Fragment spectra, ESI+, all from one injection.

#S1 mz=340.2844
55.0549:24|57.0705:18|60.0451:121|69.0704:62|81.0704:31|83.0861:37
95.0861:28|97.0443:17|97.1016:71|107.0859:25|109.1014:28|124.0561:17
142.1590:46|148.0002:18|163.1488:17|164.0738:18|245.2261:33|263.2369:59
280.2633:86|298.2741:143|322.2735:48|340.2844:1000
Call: Likely formula C20H37NO3 ([M+H]+, ion C20H38NO3+). RT = 15.9 min.
Peak assignments: 340.2844 = C20H38NO3+ (precursor); 298.2741 = C18H36NO2+ (C2H2O lost); 263.2369 = C18H31O+ (C2H7NO2 lost); 245.2261 = C18H29+ (C2H9NO3 lost); 163.1488 = C12H19+; 142.1590 = C9H20N+; 109.1014 = C8H13+; 107.0859 = C8H11+; 97.1016 = C7H13+; 95.0861 = C7H11+; 83.0861 = C6H11+; 81.0704 = C6H9+; 69.0704 = C5H9+; 60.0451 = C2H6NO+; 57.0705 = C4H9+; 55.0549 = C4H7+

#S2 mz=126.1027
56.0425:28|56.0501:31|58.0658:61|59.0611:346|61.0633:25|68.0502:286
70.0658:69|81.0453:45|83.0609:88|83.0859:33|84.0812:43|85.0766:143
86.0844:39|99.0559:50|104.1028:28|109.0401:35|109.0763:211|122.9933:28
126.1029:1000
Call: The ion is C6H12N3+. RT = 16.1 min.
Peak assignments: 126.1029 = C6H12N3+ (precursor); 109.0763 = C6H9N2+ (NH3 lost); 85.0766 = C4H9N2+ (C2H3N lost); 84.0812 = C5H10N+ (CH2N2 lost); 83.0609 = C4H7N2+ (C2H5N lost); 81.0453 = C4H5N2+ (C2H7N lost); 70.0658 = C4H8N+ (C2H4N2 lost); 68.0502 = C4H6N+ (C2H6N2 lost); 59.0611 = C2H7N2+ (C4H5N lost); 58.0658 = C3H8N+ (C3H4N2 lost); 56.0501 = C3H6N+ (C3H6N2 lost)

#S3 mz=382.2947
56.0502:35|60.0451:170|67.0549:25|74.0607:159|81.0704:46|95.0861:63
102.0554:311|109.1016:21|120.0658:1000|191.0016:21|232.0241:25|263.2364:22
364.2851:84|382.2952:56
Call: The ion is C22H40NO4+. RT = 16.0 min.
Peak assignments: 382.2952 = C22H40NO4+ (precursor); 364.2851 = C22H38NO3+ (H2O lost); 120.0658 = C4H10NO3+; 102.0554 = C4H8NO2+; 95.0861 = C7H11+; 81.0704 = C6H9+; 74.0607 = C3H8NO+; 60.0451 = C2H6NO+

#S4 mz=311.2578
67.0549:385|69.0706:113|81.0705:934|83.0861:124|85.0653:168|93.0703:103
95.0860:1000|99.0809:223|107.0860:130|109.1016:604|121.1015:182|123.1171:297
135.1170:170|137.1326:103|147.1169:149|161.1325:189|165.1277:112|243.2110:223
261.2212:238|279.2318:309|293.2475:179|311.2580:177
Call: The ion is C19H35O3+. RT = 15.5 min.
Peak assignments: 311.2580 = C19H35O3+ (precursor); 293.2475 = C19H33O2+ (H2O lost); 279.2318 = C18H31O2+ (CH4O lost); 261.2212 = C18H29O+ (CH6O2 lost); 243.2110 = C18H27+ (CH8O3 lost); 165.1277 = C11H17O+; 161.1325 = C12H17+; 147.1169 = C11H15+; 137.1326 = C10H17+; 135.1170 = C10H15+; 123.1171 = C9H15+; 121.1015 = C9H13+; 109.1016 = C8H13+; 107.0860 = C8H11+; 99.0809 = C6H11O+; 95.0860 = C7H11+; 93.0703 = C7H9+; 85.0653 = C5H9O+; 83.0861 = C6H11+; 81.0705 = C6H9+; 69.0706 = C5H9+; 67.0549 = C5H7+

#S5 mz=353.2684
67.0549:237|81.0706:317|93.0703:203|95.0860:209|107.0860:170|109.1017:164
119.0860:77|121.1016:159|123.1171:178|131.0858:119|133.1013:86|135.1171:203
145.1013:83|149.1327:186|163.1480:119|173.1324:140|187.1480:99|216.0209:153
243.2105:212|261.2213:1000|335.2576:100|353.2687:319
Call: Lipid MG 18:3 (C21H36O4, [M+H]+); chains and positions are not fixed. RT = 15.6 min.
Peak assignments: 353.2687 = C21H37O4+ (precursor); 261.2213 = C18H29O+ (C3H8O3 lost); 243.2105 = C18H27+; 187.1480 = C14H19+; 173.1324 = C13H17+; 163.1480 = C12H19+; 149.1327 = C11H17+; 145.1013 = C11H13+; 135.1171 = C10H15+; 133.1013 = C10H13+; 131.0858 = C10H11+; 123.1171 = C9H15+; 121.1016 = C9H13+; 119.0860 = C9H11+; 109.1017 = C8H13+; 107.0860 = C8H11+; 95.0860 = C7H11+; 93.0703 = C7H9+; 81.0706 = C6H9+; 67.0549 = C5H7+

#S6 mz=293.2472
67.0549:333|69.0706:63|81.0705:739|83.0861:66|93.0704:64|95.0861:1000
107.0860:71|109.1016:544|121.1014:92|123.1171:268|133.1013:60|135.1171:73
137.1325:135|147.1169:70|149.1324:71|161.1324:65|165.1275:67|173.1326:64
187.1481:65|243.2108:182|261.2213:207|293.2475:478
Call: The ion is C19H33O2+. Class: Fatty Acyls. Possibly an in-source product of S4. RT = 15.5 min.
Peak assignments: 293.2475 = C19H33O2+ (precursor); 261.2213 = C18H29O+ (CH4O lost); 243.2108 = C18H27+ (CH6O2 lost); 165.1275 = C11H17O+; 161.1324 = C12H17+; 149.1324 = C11H17+; 147.1169 = C11H15+; 137.1325 = C10H17+; 135.1171 = C10H15+; 133.1013 = C10H13+; 123.1171 = C9H15+; 121.1014 = C9H13+; 109.1016 = C8H13+; 107.0860 = C8H11+; 95.0861 = C7H11+; 93.0704 = C7H9+; 83.0861 = C6H11+; 81.0705 = C6H9+; 69.0706 = C5H9+; 67.0549 = C5H7+

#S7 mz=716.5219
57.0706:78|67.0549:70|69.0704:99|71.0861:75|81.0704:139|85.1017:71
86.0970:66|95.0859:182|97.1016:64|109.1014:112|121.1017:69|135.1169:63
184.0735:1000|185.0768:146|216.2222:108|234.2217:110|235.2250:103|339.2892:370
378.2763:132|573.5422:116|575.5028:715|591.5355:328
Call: The ion is C39H75NO8P+. Class: Glycerophospholipids. RT = 15.3 min.
Peak assignments: 591.5355 = C38H71O4+; 378.2763 = C23H38O4+•; 234.2217 = C16H28N+; 184.0735 = C5H15NO4P+; 135.1169 = C10H15+; 121.1017 = C9H13+; 109.1014 = C8H13+; 97.1016 = C7H13+; 95.0859 = C7H11+; 86.0970 = C5H12N+; 85.1017 = C6H13+; 81.0704 = C6H9+; 71.0861 = C5H11+; 69.0704 = C5H9+; 67.0549 = C5H7+; 57.0706 = C4H9+

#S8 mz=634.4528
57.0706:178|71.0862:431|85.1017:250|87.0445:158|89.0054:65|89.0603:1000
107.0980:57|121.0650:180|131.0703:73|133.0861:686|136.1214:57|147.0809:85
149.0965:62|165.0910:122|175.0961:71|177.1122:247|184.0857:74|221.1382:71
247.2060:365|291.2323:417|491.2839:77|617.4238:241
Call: Nonoxynol-9, C33H60O10, [M+NH4]+, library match (level 2). SMILES C(CCCCCCCC)c1ccc(OCCOCCOCCOCCOCCOCCOCCOCCOCCO)cc1. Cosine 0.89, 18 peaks. RT = 15.7 min.
Peak assignments: 291.2323 = C19H31O2+ (*CCOCCOc1ccc(CCCCCCCCC)cc1); 247.2060 = C17H27O+ (*CCOc1ccc(CCCCCCCCC)cc1); 221.1382 = C10H21O5+ (*CCOCCOCCOCCOCCO); 177.1122 = C8H17O4+ (*CCOCCOCCOCCO); 175.0961 = C8H15O4+; 165.0910 = C10H13O2+; 149.0965 = C10H13O+; 147.0809 = C10H11O+; 133.0861 = C6H13O3+ (*CCOCCOCCO); 131.0703 = C6H11O3+; 121.0650 = C8H9O+; 89.0603 = C4H9O2+ (*CCOCCO); 87.0445 = C4H7O2+; 85.1017 = C6H13+ (*CCCCCC); 71.0862 = C5H11+ (*CCCCC); 57.0706 = C4H9+ (*CCCC)

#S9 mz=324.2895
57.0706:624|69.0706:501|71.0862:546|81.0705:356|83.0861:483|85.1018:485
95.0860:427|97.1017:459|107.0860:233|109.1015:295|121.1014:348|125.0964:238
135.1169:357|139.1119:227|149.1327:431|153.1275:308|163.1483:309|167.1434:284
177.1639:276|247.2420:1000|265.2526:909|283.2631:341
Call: The ion is C20H38NO2+. RT = 15.4 min.
Peak assignments: 283.2631 = C18H35O2+ (C2H3N lost); 265.2526 = C18H33O+ (C2H5NO lost); 247.2420 = C18H31+ (C2H7NO2 lost); 177.1639 = C13H21+; 167.1434 = C11H19O+; 163.1483 = C12H19+; 153.1275 = C10H17O+; 149.1327 = C11H17+; 139.1119 = C9H15O+; 135.1169 = C10H15+; 125.0964 = C8H13O+; 121.1014 = C9H13+; 109.1015 = C8H13+; 107.0860 = C8H11+; 97.1017 = C7H13+; 95.0860 = C7H11+; 85.1018 = C6H13+; 83.0861 = C6H11+; 81.0705 = C6H9+; 71.0862 = C5H11+; 69.0706 = C5H9+; 57.0706 = C4H9+

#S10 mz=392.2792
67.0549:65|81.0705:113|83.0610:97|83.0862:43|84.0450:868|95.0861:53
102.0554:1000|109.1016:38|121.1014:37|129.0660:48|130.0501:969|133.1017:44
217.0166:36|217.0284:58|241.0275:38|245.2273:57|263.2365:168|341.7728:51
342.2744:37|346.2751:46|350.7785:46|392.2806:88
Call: The ion is C23H38NO4+. Class: Carboxylic acids and derivatives. RT = 15.5 min.
Peak assignments: 392.2806 = C23H38NO4+ (precursor); 346.2751 = C22H36NO2+ (CH2O2 lost); 245.2273 = C18H29+; 133.1017 = C10H13+; 130.0501 = C5H8NO3+; 102.0554 = C4H8NO2+; 95.0861 = C7H11+; 84.0450 = C4H6NO+; 83.0862 = C6H11+; 81.0705 = C6H9+; 67.0549 = C5H7+

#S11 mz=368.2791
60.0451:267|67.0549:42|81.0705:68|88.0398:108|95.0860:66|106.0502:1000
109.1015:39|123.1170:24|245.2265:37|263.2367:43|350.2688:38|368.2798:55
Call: The ion is C21H38NO4+. Class: Carboxylic acids and derivatives. RT = 15.8 min.
Peak assignments: 368.2798 = C21H38NO4+ (precursor); 106.0502 = C3H8NO3+; 95.0860 = C7H11+; 88.0398 = C3H6NO2+; 81.0705 = C6H9+; 67.0549 = C5H7+; 60.0451 = C2H6NO+

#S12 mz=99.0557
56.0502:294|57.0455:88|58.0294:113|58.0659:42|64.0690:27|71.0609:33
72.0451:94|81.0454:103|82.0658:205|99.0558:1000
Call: The ion is C4H7N2O+. RT = 15.5 min.
Peak assignments: 99.0558 = C4H7N2O+ (precursor); 81.0454 = C4H5N2+ (H2O lost); 72.0451 = C3H6NO+ (HCN lost); 71.0609 = C3H7N2+ (CO lost); 58.0294 = C2H4NO+ (C2H3N lost); 57.0455 = C2H5N2+ (C2H2O lost); 56.0502 = C3H6N+ (HNCO lost)

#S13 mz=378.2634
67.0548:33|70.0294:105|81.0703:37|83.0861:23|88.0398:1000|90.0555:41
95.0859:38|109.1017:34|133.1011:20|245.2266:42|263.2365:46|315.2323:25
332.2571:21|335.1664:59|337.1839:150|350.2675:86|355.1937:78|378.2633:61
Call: The ion is C22H36NO4+. RT = 15.5 min.
Peak assignments: 378.2633 = C22H36NO4+ (precursor); 245.2266 = C18H29+; 90.0555 = C3H8NO2+; 88.0398 = C3H6NO2+; 70.0294 = C3H4NO+

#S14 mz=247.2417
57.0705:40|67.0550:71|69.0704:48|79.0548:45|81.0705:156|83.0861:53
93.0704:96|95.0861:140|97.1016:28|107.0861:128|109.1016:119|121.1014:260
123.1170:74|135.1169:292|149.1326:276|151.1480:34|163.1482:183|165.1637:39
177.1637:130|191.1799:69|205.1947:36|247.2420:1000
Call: The ion is C18H31+. Possibly an in-source product of S9. RT = 15.4 min.
Peak assignments: 247.2420 = C18H31+ (precursor); 191.1799 = C14H23+ (C4H8 lost); 177.1637 = C13H21+ (C5H10 lost); 165.1637 = C12H21+ (C6H10 lost); 163.1482 = C12H19+ (C6H12 lost); 151.1480 = C11H19+ (C7H12 lost); 149.1326 = C11H17+ (C7H14 lost); 135.1169 = C10H15+; 123.1170 = C9H15+; 121.1014 = C9H13+; 109.1016 = C8H13+; 107.0861 = C8H11+; 97.1016 = C7H13+; 95.0861 = C7H11+; 93.0704 = C7H9+; 83.0861 = C6H11+; 81.0705 = C6H9+; 79.0548 = C6H7+; 69.0704 = C5H9+; 67.0550 = C5H7+; 57.0705 = C4H9+

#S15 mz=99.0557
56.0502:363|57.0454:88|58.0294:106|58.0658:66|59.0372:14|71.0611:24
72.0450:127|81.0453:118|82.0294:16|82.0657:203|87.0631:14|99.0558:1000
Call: Likely formula C4H6N2O ([M+H]+, ion C4H7N2O+). RT = 16.0 min.
Peak assignments: 99.0558 = C4H7N2O+ (precursor); 82.0294 = C4H4NO+ (NH3 lost); 81.0453 = C4H5N2+ (H2O lost); 72.0450 = C3H6NO+ (HCN lost); 71.0611 = C3H7N2+ (CO lost); 58.0294 = C2H4NO+ (C2H3N lost); 57.0454 = C2H5N2+ (C2H2O lost); 56.0502 = C3H6N+ (HNCO lost)

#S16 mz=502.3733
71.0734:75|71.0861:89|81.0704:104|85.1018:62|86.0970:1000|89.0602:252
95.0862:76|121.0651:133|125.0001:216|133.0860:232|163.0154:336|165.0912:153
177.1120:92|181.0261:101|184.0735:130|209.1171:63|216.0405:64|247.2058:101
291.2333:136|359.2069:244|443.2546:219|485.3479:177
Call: The ion is C27H52NO7+. RT = 15.7 min.
Peak assignments: 485.3479 = C27H49O7+ (NH3 lost); 359.2069 = C18H31O7+; 247.2058 = C17H27O+; 209.1171 = C12H17O3+; 184.0735 = C9H12O4+•; 165.0912 = C10H13O2+; 121.0651 = C8H9O+; 95.0862 = C7H11+; 85.1018 = C6H13+; 81.0704 = C6H9+; 71.0861 = C5H11+

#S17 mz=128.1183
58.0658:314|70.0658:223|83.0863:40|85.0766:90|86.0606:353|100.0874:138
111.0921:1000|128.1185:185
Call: The ion is C6H14N3+. RT = 15.2 min.
Peak assignments: 128.1185 = C6H14N3+ (precursor); 111.0921 = C6H11N2+ (NH3 lost); 100.0874 = C4H10N3+ (C2H4 lost); 85.0766 = C4H9N2+ (C2H5N lost); 70.0658 = C4H8N+ (C2H6N2 lost); 58.0658 = C3H8N+ (C3H6N2 lost)
Chance of each structure for C6H13N3 [M+H]+: 3-(3-aminopropylamino)propanenitrile, N#CCCNCCCN 10%; (2-methyl-1,4,5,6-tetrahydropyrimidin-6-yl)methanamine, CC1=NCCC(CN)N1 6%; not listed 84%

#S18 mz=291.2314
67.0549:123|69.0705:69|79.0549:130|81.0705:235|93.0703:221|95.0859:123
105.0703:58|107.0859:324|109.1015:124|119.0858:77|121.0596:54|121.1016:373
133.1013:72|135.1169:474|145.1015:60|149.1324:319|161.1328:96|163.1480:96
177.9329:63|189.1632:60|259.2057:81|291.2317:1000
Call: The ion is C19H31O2+. RT = 16.1 min.
Peak assignments: 291.2317 = C19H31O2+ (precursor); 259.2057 = C18H27O+ (CH4O lost); 163.1480 = C12H19+; 161.1328 = C12H17+; 149.1324 = C11H17+; 145.1015 = C11H13+; 135.1169 = C10H15+; 133.1013 = C10H13+; 121.1016 = C9H13+; 119.0858 = C9H11+; 109.1015 = C8H13+; 107.0859 = C8H11+; 105.0703 = C8H9+; 95.0859 = C7H11+; 93.0703 = C7H9+; 81.0705 = C6H9+; 79.0549 = C6H7+; 69.0705 = C5H9+; 67.0549 = C5H7+

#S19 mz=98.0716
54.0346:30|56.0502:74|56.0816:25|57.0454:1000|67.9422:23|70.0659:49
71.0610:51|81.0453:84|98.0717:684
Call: The ion is C4H8N3+. RT = 16.0 min.
Peak assignments: 98.0717 = C4H8N3+ (precursor); 81.0453 = C4H5N2+ (NH3 lost); 71.0610 = C3H7N2+ (HCN lost); 57.0454 = C2H5N2+ (C2H3N lost); 56.0502 = C3H6N+ (CH2N2 lost)

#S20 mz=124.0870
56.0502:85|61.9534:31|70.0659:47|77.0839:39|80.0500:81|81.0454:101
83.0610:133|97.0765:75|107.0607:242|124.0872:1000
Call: The ion is C6H10N3+. RT = 15.7 min.
Peak assignments: 124.0872 = C6H10N3+ (precursor); 107.0607 = C6H7N2+ (NH3 lost); 97.0765 = C5H9N2+ (HCN lost); 83.0610 = C4H7N2+ (C2H3N lost); 81.0454 = C4H5N2+ (C2H5N lost); 80.0500 = C5H6N+ (CH4N2 lost); 70.0659 = C4H8N+ (C2H2N2 lost); 56.0502 = C3H6N+ (C3H4N2 lost)

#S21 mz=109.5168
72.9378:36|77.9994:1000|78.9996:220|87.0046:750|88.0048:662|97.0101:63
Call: Unknown. RT = 15.2 min

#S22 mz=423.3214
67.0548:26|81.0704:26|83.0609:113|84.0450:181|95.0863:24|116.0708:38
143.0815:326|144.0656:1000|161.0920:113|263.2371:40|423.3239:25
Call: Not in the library, but it fragments like FA 18:2 amide of glutamine offset by +14.0157 = +CH2. So [M+H]+ of C24H42N2O4. Most simply one more CH2 (methylated form or homolog), position undetermined. The link is tentative. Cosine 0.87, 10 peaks. RT = 15.7 min.
Peak assignments: 423.3239 = C24H43N2O4+ (precursor); 263.2371 = C18H31O+; 161.0920 = C6H13N2O3+; 144.0656 = C6H10NO3+; 143.0815 = C6H11N2O2+; 116.0708 = C5H10NO2+; 95.0863 = C7H11+; 84.0450 = C4H6NO+; 83.0609 = C4H7N2+; 81.0704 = C6H9+

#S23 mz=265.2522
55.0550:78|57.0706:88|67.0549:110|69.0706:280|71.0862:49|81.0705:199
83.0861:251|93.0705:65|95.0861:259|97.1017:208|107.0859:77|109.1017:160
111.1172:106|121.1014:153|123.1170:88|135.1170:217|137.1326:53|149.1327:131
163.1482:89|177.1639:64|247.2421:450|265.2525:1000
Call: The ion is C18H33O+. RT = 15.4 min.
Peak assignments: 265.2525 = C18H33O+ (precursor); 247.2421 = C18H31+ (H2O lost); 177.1639 = C13H21+ (C5H12O lost); 163.1482 = C12H19+; 149.1327 = C11H17+; 137.1326 = C10H17+; 135.1170 = C10H15+; 123.1170 = C9H15+; 121.1014 = C9H13+; 111.1172 = C8H15+; 109.1017 = C8H13+; 107.0859 = C8H11+; 97.1017 = C7H13+; 95.0861 = C7H11+; 93.0705 = C7H9+; 83.0861 = C6H11+; 81.0705 = C6H9+; 71.0862 = C5H11+; 69.0706 = C5H9+; 67.0549 = C5H7+; 57.0706 = C4H9+; 55.0550 = C4H7+

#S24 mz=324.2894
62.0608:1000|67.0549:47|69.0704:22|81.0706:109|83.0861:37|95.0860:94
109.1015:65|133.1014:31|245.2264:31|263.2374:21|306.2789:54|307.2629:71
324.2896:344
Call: Lipid NAE 18:2 (C20H37NO2, [M+H]+); chains and positions are not fixed. RT = 16.0 min.
Peak assignments: 324.2896 = C20H38NO2+ (precursor); 109.1015 = C8H13+; 95.0860 = C7H11+; 81.0706 = C6H9+; 67.0549 = C5H7+; 62.0608 = C2H8NO+

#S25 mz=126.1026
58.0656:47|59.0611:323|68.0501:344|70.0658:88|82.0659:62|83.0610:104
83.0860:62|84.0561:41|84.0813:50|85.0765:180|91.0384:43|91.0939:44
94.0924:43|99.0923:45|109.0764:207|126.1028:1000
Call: The ion is C6H12N3+. RT = 15.5 min.
Peak assignments: 126.1028 = C6H12N3+ (precursor); 109.0764 = C6H9N2+ (NH3 lost); 99.0923 = C5H11N2+ (HCN lost); 85.0765 = C4H9N2+ (C2H3N lost); 84.0813 = C5H10N+ (CH2N2 lost); 84.0561 = C3H6N3+ (C3H6 lost); 83.0610 = C4H7N2+ (C2H5N lost); 82.0659 = C5H8N+ (CH4N2 lost); 70.0658 = C4H8N+ (C2H4N2 lost); 68.0501 = C4H6N+ (C2H6N2 lost); 59.0611 = C2H7N2+ (C4H5N lost); 58.0656 = C3H8N+ (C3H4N2 lost)

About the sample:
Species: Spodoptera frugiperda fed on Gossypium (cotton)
MS platform: Q Exactive
Preparation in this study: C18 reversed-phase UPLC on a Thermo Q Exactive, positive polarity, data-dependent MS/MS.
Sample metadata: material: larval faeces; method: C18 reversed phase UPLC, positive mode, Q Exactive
Data set: Massive Cotton pos gutcontent faeces
Accession: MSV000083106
